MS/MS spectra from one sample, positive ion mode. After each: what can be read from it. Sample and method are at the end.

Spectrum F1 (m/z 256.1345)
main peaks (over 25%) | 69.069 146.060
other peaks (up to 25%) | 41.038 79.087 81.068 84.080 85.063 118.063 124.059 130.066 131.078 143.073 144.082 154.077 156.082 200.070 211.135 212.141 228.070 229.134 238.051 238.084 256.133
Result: The ion is C16H18NO2+. Likely class: Indoles and derivatives. Observed at 4.3 min.
Assigned peaks: 69.069 C5H9+ | 84.080 C5H10N+ | 130.066 C9H8N+ | 146.060 C9H8NO+ | 212.141 C15H18N+ (CO2 lost) | 256.133 precursor

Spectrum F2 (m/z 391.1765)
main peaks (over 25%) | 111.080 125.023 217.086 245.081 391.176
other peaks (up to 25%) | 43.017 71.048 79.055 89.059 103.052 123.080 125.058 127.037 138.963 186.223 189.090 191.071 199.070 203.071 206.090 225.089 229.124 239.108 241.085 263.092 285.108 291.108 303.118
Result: C21H27O7+; most likely C21H26O7 as [M+H]+. No structure assigned. Likely class: Furofurans. Observed at 4.7 min.
Assigned peaks: 43.017 C2H3O+ | 71.048 C4H7O+ | 89.059 C4H9O2+ | 111.080 C7H11O+ | 123.080 C8H11O+ | 125.023 C6H5O3+ | 189.090 C12H13O2+ | 191.071 C11H11O3+ | 203.071 C12H11O3+ | 217.086 C13H13O3+ | 225.089 C15H13O2+ | 241.085 C15H13O3+ | 245.081 C14H13O4+ | 263.092 C14H15O5+ | 391.176 precursor
Candidates for C21H26O7 [M+H]+, with the chance of each: COc1cc(C=CC=CC=CC2OC3OC(C)C(C)(O)C3(C)C2O)oc(=O)c1 (in silico), p=0.11 | Cc1c(O)cc(=O)oc1C=CC=CC=CC1OC2OC(C)C(C)(O)C2(C)C1O (in silico), p=0.04 | something else, p=0.85

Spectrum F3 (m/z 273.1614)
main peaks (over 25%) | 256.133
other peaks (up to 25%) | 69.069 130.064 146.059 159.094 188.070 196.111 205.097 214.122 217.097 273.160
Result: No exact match. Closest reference: Tryptophan butyl ester, CCCCOC(=O)C(N)Cc1c[nH]c2ccccc12 ([M+H]+ 261.1598), shifted by +12.0000 (+C). Likely C16H20N2O2, observed as [M+H]+. The scaffold is a hypothesis. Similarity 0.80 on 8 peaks. Observed at 4.3 min.
Assigned peaks: 69.069 C5H9+ | 130.064 C9H8N+ | 146.059 C9H8NO+ | 188.070 C11H10NO2+ (C5H11N lost) | 214.122 C14H16NO+ (C2H5NO lost) | 256.133 C16H18NO2+ (NH3 lost) | 273.160 precursor

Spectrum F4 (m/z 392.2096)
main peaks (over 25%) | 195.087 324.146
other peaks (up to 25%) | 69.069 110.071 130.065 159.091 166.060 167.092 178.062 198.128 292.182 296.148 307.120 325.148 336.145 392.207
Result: [M+H]+, C22H25N5O2, C=CC(C)(C)C12CC3C(=O)NC(Cc4cnc[nH]4)C(=O)N3C1Nc1ccccc12, Roquefortine D [level 2]. Class: Organoheterocyclic compounds / Indoles and derivatives. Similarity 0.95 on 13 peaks. Observed at 4.1 min.
Assigned peaks: 69.069 C5H9+ from *C(C)(C)C=C | 110.071 C5H8N3+ histidine immonium | 130.065 C9H8N+ | 159.091 C10H11N2+ | 166.060 C7H8N3O2+ | 167.092 C7H11N4O+ | 195.087 C8H11N4O2+ | 198.128 C14H16N+ | 296.148 C16H18N5O+ (C6H8O lost) | 307.120 C17H15N4O2+ (C5H11N lost) | 324.146 C17H18N5O2+ from *C12CC3C(=O)NC(Cc4cnc[nH]4)C(=O)N3C1Nc1ccccc12 | 336.145 C18H18N5O2+ (C4H8 lost) | 392.207 precursor

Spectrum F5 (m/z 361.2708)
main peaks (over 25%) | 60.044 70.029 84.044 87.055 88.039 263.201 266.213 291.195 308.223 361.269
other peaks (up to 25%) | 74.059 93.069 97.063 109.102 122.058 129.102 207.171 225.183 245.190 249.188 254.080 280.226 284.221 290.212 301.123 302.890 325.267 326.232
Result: C18H37N2O5+; most likely C18H36N2O5 as [M+H]+. No structure assigned. Observed at 4.2 min.
Assigned peaks: 60.044 C2H6NO+ | 70.029 C3H4NO+ | 74.059 C3H8NO+ | 84.044 C4H6NO+ | 87.055 C3H7N2O+ | 88.039 C3H6NO2+ | 93.069 C7H9+ | 109.102 C8H13+ | 129.102 C6H13N2O+ | 207.171 C9H23N2O3+ | 225.183 C14H25O2+ | 245.190 C17H25O+ | 263.201 C17H27O2+ (CH10N2O3 lost) | 266.213 C16H28NO2+ (C2H9NO3 lost) | 280.226 C17H30NO2+ (CH7NO3 lost) | 284.221 C16H30NO3+ (C2H7NO2 lost) | 290.212 C18H28NO2+ (H9NO3 lost) | 308.223 C18H30NO3+ (2 H2O + NH3 lost) | 326.232 C18H32NO4+ (H2O + NH3 lost) | 361.269 precursor

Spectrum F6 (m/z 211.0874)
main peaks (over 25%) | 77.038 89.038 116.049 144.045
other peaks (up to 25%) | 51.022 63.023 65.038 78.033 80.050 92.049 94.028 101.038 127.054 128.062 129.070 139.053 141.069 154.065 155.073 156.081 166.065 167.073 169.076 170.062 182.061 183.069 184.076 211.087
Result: C13H11N2O+; most likely C13H10N2O as [M+H]+. No structure assigned. Likely class: Quinolines and derivatives. Observed at 3.5 min.
Assigned peaks: 51.022 C4H3+ | 63.023 C5H3+ | 65.038 C5H5+ | 77.038 C6H5+ | 78.033 C5H4N+ | 89.038 C7H5+ | 92.049 C6H6N+ | 94.028 C5H4NO+ | 101.038 C8H5+ | 116.049 C8H6N+ (C5H5NO lost) | 127.054 C10H7+ (C3H4N2O lost) | 128.062 C10H8+• | 129.070 C10H9+ (C3H2N2O lost) | 139.053 C11H7+ (C2H4N2O lost) | 144.045 C9H6NO+ (C4H5N lost) | 154.065 C11H8N+ (C2H3NO lost) | 156.081 C11H10N+ (C2HNO lost) | 166.065 C12H8N+ (CH3NO lost) | 167.073 C12H9N+• | 169.076 C11H9N2+ (C2H2O lost) | 182.061 C12H8NO+ (CH3N lost) | 184.076 C12H10NO+ (HCN lost) | 211.087 precursor
Candidates for C13H10N2O [M+H]+, with the chance of each: Penicinoline E, O=c1cc(-c2ccc[nH]2)[nH]c2ccccc12, p=0.41 | O=c1c(-c2ccc[nH]2)c[nH]c2ccccc12 (in silico), p=0.04 | something else, p=0.55

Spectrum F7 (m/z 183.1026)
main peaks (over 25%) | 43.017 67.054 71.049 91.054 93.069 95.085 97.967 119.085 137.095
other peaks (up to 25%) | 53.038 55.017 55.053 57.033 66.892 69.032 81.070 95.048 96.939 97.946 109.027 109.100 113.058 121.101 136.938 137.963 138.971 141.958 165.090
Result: C10H15O3+; most likely C10H14O3 as [M+H]+. No structure assigned. Observed at 4.0 min.
Assigned peaks: 43.017 C2H3O+ | 55.017 C3H3O+ | 55.053 C4H7+ | 57.033 C3H5O+ | 67.054 C5H7+ | 69.032 C4H5O+ | 71.049 C4H7O+ | 81.070 C6H9+ | 91.054 C7H7+ (C3H8O3 lost) | 93.069 C7H9+ (C3H6O3 lost) | 95.048 C6H7O+ (C4H8O2 lost) | 95.085 C7H11+ (C3H4O3 lost) | 109.027 C6H5O2+ (C4H10O lost) | 109.100 C8H13+ (C2H2O3 lost) | 113.058 C6H9O2+ (C4H6O lost) | 119.085 C9H11+ (CH2O2 + H2O lost) | 121.101 C9H13+ (CH2O3 lost) | 137.095 C9H13O+ (CH2O2 lost) | 165.090 C10H13O2+ (H2O lost)

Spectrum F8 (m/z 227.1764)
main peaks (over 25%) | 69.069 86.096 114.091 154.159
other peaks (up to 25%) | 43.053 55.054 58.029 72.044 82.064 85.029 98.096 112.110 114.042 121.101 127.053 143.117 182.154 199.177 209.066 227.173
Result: The ion is C12H23N2O2+. Likely class: Carboxylic acids and derivatives. Observed at 3.9 min.
Assigned peaks: 58.029 C2H4NO+ | 69.069 C5H9+ | 86.096 C5H12N+ | 114.091 C6H12NO+ | 154.159 C10H20N+ (C2H3NO2 lost) | 182.154 C11H20NO+ (CH3NO lost) | 227.173 precursor

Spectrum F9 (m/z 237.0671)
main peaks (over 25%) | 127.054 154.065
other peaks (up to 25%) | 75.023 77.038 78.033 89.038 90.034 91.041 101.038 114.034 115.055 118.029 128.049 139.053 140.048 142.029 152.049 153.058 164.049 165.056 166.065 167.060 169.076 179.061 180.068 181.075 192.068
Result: The ion is C14H9N2O2+. Observed at 4.4 min.
Assigned peaks: 77.038 C6H5+ | 89.038 C7H5+ | 90.034 C6H4N+ | 101.038 C8H5+ | 127.054 C10H7+ | 128.049 C9H6N+ | 139.053 C11H7+ (C3H2N2O2 lost) | 140.048 C10H6N+ (C4H3NO2 lost) | 154.065 C11H8N+ (C3HNO2 lost) | 166.065 C12H8N+ (C2HNO2 lost) | 179.061 C12H7N2+ (C2H2O2 lost) | 181.075 C12H9N2+ (C2O2 lost) | 192.068 C13H8N2+•

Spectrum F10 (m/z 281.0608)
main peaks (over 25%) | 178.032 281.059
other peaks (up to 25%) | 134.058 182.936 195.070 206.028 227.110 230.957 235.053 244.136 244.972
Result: C12H13N2O4S+; most likely C12H12N2O4S as [M+H]+. No structure assigned. Likely class: Carboxylic acids and derivatives. Observed at 4.0 min.
Assigned peaks: 178.032 C9H8NOS+ | 206.028 C10H8NO2S+ (C2H5NO2 lost) | 235.053 C11H11N2O2S+ (CH2O2 lost) | 281.059 precursor
Candidates for C12H12N2O4S [M+H]+, with the chance of each: O=C(O)CNC(=O)C1CSC(c2ccccc2O)=N1 (in silico), p=0.15 | something else, p=0.85

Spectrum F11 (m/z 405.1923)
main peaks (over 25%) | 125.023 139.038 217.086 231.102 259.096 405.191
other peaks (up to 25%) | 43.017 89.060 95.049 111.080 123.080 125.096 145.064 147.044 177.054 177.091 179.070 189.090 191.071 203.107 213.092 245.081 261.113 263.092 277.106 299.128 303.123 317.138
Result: The ion is C22H29O7+. Likely class: Furofurans. Observed at 5.1 min.
Assigned peaks: 43.017 C2H3O+ | 89.060 C4H9O2+ | 95.049 C6H7O+ | 111.080 C7H11O+ | 123.080 C8H11O+ | 125.023 C6H5O3+ | 125.096 C8H13O+ | 139.038 C7H7O3+ | 145.064 C10H9O+ | 147.044 C9H7O2+ | 177.054 C10H9O3+ | 177.091 C11H13O2+ | 179.070 C10H11O3+ | 189.090 C12H13O2+ | 191.071 C11H11O3+ | 203.107 C13H15O2+ | 213.092 C14H13O2+ | 217.086 C13H13O3+ | 231.102 C14H15O3+ | 245.081 C14H13O4+ | 259.096 C15H15O4+ | 261.113 C15H17O4+ | 263.092 C14H15O5+ | 277.106 C15H17O5+ | 299.128 C18H19O4+ | 303.123 C17H19O5+ | 317.138 C18H21O5+ (C4H8O2 lost) | 405.191 precursor

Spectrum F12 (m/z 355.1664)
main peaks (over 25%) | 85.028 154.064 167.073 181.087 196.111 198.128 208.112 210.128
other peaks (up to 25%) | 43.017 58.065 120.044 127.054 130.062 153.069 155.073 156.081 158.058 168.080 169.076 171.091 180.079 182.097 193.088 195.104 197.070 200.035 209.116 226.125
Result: C20H23N2O4+; most likely C20H22N2O4 as [M+H]+. No structure assigned. Observed at 5.3 min.
Assigned peaks: 43.017 C2H3O+ | 58.065 C3H8N+ | 85.028 C4H5O2+ | 120.044 C7H6NO+ | 127.054 C10H7+ | 153.069 C12H9+ | 154.064 C11H8N+ | 155.073 C11H9N+• | 156.081 C11H10N+ | 167.073 C12H9N+• | 168.080 C12H10N+ | 169.076 C11H9N2+ | 171.091 C11H11N2+ | 180.079 C13H10N+ | 181.087 C13H11N+• | 182.097 C13H12N+ | 193.088 C14H11N+• | 195.104 C14H13N+• | 196.111 C14H14N+ | 197.070 C12H9N2O+ | 198.128 C14H16N+ | 208.112 C15H14N+ | 210.128 C15H16N+

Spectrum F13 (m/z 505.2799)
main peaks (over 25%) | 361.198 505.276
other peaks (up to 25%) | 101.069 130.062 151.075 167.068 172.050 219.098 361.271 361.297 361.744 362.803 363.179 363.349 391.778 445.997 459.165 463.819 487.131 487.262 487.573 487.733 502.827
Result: No confident match or formula. Observed at 4.9 min.

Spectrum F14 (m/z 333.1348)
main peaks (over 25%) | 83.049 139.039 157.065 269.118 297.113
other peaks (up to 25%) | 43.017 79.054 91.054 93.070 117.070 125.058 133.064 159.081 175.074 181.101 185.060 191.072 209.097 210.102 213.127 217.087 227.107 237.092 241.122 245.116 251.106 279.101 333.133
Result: C18H21O6+; most likely C18H20O6 as [M+H]+. No structure assigned. Observed at 5.2 min.
Assigned peaks: 43.017 C2H3O+ | 79.054 C6H7+ | 83.049 C5H7O+ | 91.054 C7H7+ | 93.070 C7H9+ | 117.070 C9H9+ | 125.058 C7H9O2+ | 133.064 C9H9O+ | 139.039 C7H7O3+ | 157.065 C11H9O+ | 159.081 C11H11O+ | 175.074 C11H11O2+ | 181.101 C14H13+ | 185.060 C12H9O2+ | 209.097 C15H13O+ | 213.127 C15H17O+ | 227.107 C15H15O2+ | 237.092 C16H13O2+ (C2H8O4 lost) | 241.122 C16H17O2+ (C2H4O4 lost) | 245.116 C15H17O3+ (C3H4O3 lost) | 251.106 C17H15O2+ (CH6O4 lost) | 269.118 C17H17O3+ (CH2O2 + H2O lost) | 279.101 C18H15O3+ (3 H2O lost) | 297.113 C18H17O4+ (2 H2O lost) | 333.133 precursor

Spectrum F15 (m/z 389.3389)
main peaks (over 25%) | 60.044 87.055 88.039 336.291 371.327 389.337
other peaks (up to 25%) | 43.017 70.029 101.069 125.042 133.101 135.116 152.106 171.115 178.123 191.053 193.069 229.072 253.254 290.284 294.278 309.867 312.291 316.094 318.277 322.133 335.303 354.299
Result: C21H45N2O4+; most likely C21H44N2O4 as [M+H]+. No structure assigned. Observed at 5.3 min.
Assigned peaks: 43.017 C2H3O+ | 60.044 C2H6NO+ | 70.029 C3H4NO+ | 87.055 C3H7N2O+ | 88.039 C3H6NO2+ | 133.101 C10H13+ | 135.116 C10H15+ | 152.106 C9H14NO+ | 171.115 C13H15+ | 178.123 C11H16NO+ | 253.254 C17H33O+ | 290.284 C20H36N+ (CH9NO4 lost) | 294.278 C19H36NO+ (C2H9NO3 lost) | 318.277 C21H36NO+ (H9NO3 lost) | 335.303 C21H39N2O+ (3 H2O lost) | 336.291 C21H38NO2+ (2 H2O + NH3 lost) | 354.299 C21H40NO3+ (H2O + NH3 lost) | 371.327 C21H43N2O3+ (H2O lost) | 389.337 precursor

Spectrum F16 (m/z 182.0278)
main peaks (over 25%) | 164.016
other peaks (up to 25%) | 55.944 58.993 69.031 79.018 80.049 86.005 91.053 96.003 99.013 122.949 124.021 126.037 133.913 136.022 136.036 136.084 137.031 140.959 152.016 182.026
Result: C8H8NO2S+; most likely C8H7NO2S as [M+H]+. No structure assigned. Observed at 3.3 min.
Assigned peaks: 79.018 C5H3O+ | 86.005 C3H4NS+ (C5H4O2 lost) | 91.053 C7H7+ (CHNO2S lost) | 124.021 C6H6NS+ (C2H2O2 lost) | 126.037 C6H8NS+ (C2O2 lost) | 136.022 C7H6NS+ (CH2O2 lost) | 152.016 C7H6NOS+ (CH2O lost) | 164.016 C8H6NOS+ (H2O lost) | 182.026 precursor
Candidates for C8H7NO2S [M+H]+, with the chance of each: OCc1ccc(-c2nccs2)o1 (in silico), p=0.21 | something else, p=0.79

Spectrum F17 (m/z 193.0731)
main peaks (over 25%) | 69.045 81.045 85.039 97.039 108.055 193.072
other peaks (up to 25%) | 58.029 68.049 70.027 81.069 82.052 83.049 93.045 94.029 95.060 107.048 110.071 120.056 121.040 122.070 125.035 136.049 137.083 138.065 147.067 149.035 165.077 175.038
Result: The ion is C8H9N4O2+. Observed at 4.8 min.
Assigned peaks: 58.029 C2H4NO+ | 69.045 C3H5N2+ | 81.045 C4H5N2+ | 85.039 C3H5N2O+ | 93.045 C5H5N2+ | 94.029 C5H4NO+ (C3H5N3O lost) | 95.060 C5H7N2+ (C3H2N2O2 lost) | 97.039 C4H5N2O+ (C4H4N2O lost) | 108.055 C5H6N3+ (C3H3NO2 lost) | 110.071 C5H8N3+ (C3HNO2 lost) | 120.056 C6H6N3+ (C2H3NO2 lost) | 122.070 C6H8N3+ (C2HNO2 lost) | 125.035 C5H5N2O2+ (C3H4N2 lost) | 136.049 C6H6N3O+ (C2H3NO lost) | 137.083 C6H9N4+ (C2O2 lost) | 147.067 C7H7N4+ (CH2O2 lost) | 149.035 C7H5N2O2+ (CH4N2 lost) | 165.077 C7H9N4O+ (CO lost) | 193.072 precursor

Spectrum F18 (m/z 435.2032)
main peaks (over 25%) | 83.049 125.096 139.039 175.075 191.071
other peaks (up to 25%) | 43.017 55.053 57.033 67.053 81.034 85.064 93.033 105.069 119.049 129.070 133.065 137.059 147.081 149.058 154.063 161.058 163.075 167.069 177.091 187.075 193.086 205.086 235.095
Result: C23H31O8+; most likely C23H30O8 as [M+H]+. No structure assigned. Observed at 4.9 min.
Assigned peaks: 43.017 C2H3O+ | 55.053 C4H7+ | 57.033 C3H5O+ | 67.053 C5H7+ | 81.034 C5H5O+ | 83.049 C5H7O+ | 85.064 C5H9O+ | 93.033 C6H5O+ | 105.069 C8H9+ | 119.049 C8H7O+ | 125.096 C8H13O+ | 129.070 C10H9+ | 133.065 C9H9O+ | 137.059 C8H9O2+ | 139.039 C7H7O3+ | 147.081 C10H11O+ | 149.058 C9H9O2+ | 163.075 C10H11O2+ | 167.069 C9H11O3+ | 175.075 C11H11O2+ | 177.091 C11H13O2+ | 187.075 C12H11O2+ | 191.071 C11H11O3+ | 193.086 C11H13O3+ | 205.086 C12H13O3+ | 235.095 C13H15O4+
Candidates for C23H30O8 [M+H]+, with the chance of each: Asteltoxin B, CCC1OC2OC(C3OC3C=CC=Cc3oc(=O)cc(OC)c3C)C(O)C2(C)C1(C)O, p=0.07 | CCC1OC2OC3C(O)C(C=CC=Cc4oc(=O)cc(OC)c4C)OC3C2(C)C1(C)O, p=0.07 | Aurovertin F, COc1cc(=O)oc(C=CC=CC=CC2OC3(C)C(C(C)O)OC(C)(C2O)C3O)c1C, p=0.04 | CCC1OC2(C)C(O)C(C3OC3C=CC=Cc3oc(=O)cc(OC)c3C)OC1(C)C2O (in silico), p=0.03 | something else, p=0.79

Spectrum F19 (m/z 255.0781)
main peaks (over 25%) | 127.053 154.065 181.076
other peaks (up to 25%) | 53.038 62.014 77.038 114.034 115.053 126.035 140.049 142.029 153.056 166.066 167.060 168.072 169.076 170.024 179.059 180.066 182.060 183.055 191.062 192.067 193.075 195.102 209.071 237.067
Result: C14H11N2O3+; most likely C14H10N2O3 as [M+H]+. No structure assigned. Observed at 4.6 min.
Assigned peaks: 77.038 C6H5+ | 127.053 C10H7+ | 154.065 C11H8N+ | 166.066 C12H8N+ (C2H3NO3 lost) | 167.060 C11H7N2+ (C3H4O3 lost) | 181.076 C12H9N2+ (C2H2O3 lost) | 182.060 C12H8NO+ (C2H3NO2 lost) | 192.067 C13H8N2+• | 193.075 C13H9N2+ (CH2O3 lost) | 237.067 C14H9N2O2+ (H2O lost)
Candidates for C14H10N2O3 [M+H]+, with the chance of each: 4-oxo-7-pyrrol-1-yl-1H-quinoline-3-carboxylic acid, O=C(O)c1c[nH]c2cc(-n3cccc3)ccc2c1=O, p=0.16 | 4-oxo-2-(1H-pyrrol-2-yl)-3H-quinoline-3-carboxylic acid, O=C(O)C1C(=O)c2ccccc2N=C1c1ccc[nH]1, p=0.13 | 1-oxo-4-(1H-pyrrol-2-yl)-2H-isoquinoline-3-carboxylic acid, O=C(O)c1[nH]c(=O)c2ccccc2c1-c1ccc[nH]1, p=0.05 | 2-oxo-7-pyrrol-1-yl-1H-quinoline-3-carboxylic acid, O=C(O)c1cc2ccc(-n3cccc3)cc2[nH]c1=O, p=0.04 | O=C1Nc2ccccc2C1=Cc1cc(C(=O)O)c[nH]1, p=0.03 | something else, p=0.59

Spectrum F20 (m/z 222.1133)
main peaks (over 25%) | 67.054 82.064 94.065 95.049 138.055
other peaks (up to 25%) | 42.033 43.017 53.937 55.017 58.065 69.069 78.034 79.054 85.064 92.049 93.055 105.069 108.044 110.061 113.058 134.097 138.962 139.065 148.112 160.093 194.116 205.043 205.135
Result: C12H16NO3+; most likely C12H15NO3 as [M+H]+. No structure assigned. Observed at 4.1 min.
Assigned peaks: 42.033 C2H4N+ | 43.017 C2H3O+ | 55.017 C3H3O+ | 58.065 C3H8N+ | 67.054 C5H7+ | 69.069 C5H9+ | 78.034 C5H4N+ | 79.054 C6H7+ | 82.064 C5H8N+ | 85.064 C5H9O+ | 92.049 C6H6N+ | 93.055 C3H9O3+ | 94.065 C6H8N+ | 95.049 C6H7O+ | 105.069 C8H9+ | 108.044 C6H6NO+ | 113.058 C6H9O2+ | 138.055 C7H8NO2+ (C5H8O lost) | 148.112 C10H14N+ (C2H2O3 lost) | 194.116 C11H16NO2+ (CO lost)

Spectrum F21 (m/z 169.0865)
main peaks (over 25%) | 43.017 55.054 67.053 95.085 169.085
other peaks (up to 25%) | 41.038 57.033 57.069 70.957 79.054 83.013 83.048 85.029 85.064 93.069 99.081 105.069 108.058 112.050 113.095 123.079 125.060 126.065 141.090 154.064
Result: Level 3: related to the [M+H]+ ion of 4-hydroxy-3,5,6-trimethyl-2H-pyran-2-one, Cc1oc(=O)c(C)c(O)c1C, with +CH2 (+14.0157 Da). That gives C9H12O3 ([M+H]+). Most simply one more CH2 (methylated form or homolog), position undetermined. The link is tentative. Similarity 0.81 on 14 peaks. Observed at 3.7 min.
Assigned peaks: 41.038 C3H5+ | 43.017 C2H3O+ | 55.054 C4H7+ | 57.033 C3H5O+ | 57.069 C4H9+ | 67.053 C5H7+ | 79.054 C6H7+ (C3H6O3 lost) | 83.013 C4H3O2+ (C5H10O lost) | 83.048 C5H7O+ (C4H6O2 lost) | 85.064 C5H9O+ (C4H4O2 lost) | 93.069 C7H9+ (C2H4O3 lost) | 95.085 C7H11+ (C2H2O3 lost) | 99.081 C6H11O+ (C3H2O2 lost) | 105.069 C8H9+ (CH2O2 + H2O lost) | 113.095 C7H13O+ (C2O2 lost) | 123.079 C8H11O+ (CH2O2 lost) | 141.090 C8H13O2+ (CO lost) | 169.085 precursor

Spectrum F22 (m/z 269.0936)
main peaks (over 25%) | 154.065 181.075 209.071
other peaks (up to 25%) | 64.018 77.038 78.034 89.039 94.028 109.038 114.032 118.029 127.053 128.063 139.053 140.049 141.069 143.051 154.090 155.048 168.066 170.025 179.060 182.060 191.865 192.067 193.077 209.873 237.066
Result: C15H13N2O3+; most likely C15H12N2O3 as [M+H]+. No structure assigned. Likely class: Isoquinolines and derivatives. Observed at 3.8 min.
Assigned peaks: 64.018 C4H2N+ | 77.038 C6H5+ | 78.034 C5H4N+ | 94.028 C5H4NO+ | 118.029 C7H4NO+ | 127.053 C10H7+ | 139.053 C11H7+ | 141.069 C11H9+ | 154.065 C11H8N+ | 155.048 C11H7O+ | 179.060 C12H7N2+ (C3H6O3 lost) | 181.075 C12H9N2+ (C3H4O3 lost) | 182.060 C12H8NO+ (C3H5NO2 lost) | 192.067 C13H8N2+• | 209.071 C13H9N2O+ (C2H4O2 lost) | 237.066 C14H9N2O2+ (CH4O lost)
Candidates for C15H12N2O3 [M+H]+, with the chance of each: COC(=O)c1[nH]c(=O)c2ccccc2c1-c1ccc[nH]1, p=0.32 | methyl 4-oxo-2-(1H-pyrrol-2-yl)-1H-quinoline-3-carboxylate, COC(=O)c1c(-c2ccc[nH]2)[nH]c2ccccc2c1=O, p=0.07 | something else, p=0.61

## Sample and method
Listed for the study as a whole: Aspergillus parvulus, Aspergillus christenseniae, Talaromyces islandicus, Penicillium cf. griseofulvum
Acquired on: 6545 Q-TOF LC/MS
Dataset: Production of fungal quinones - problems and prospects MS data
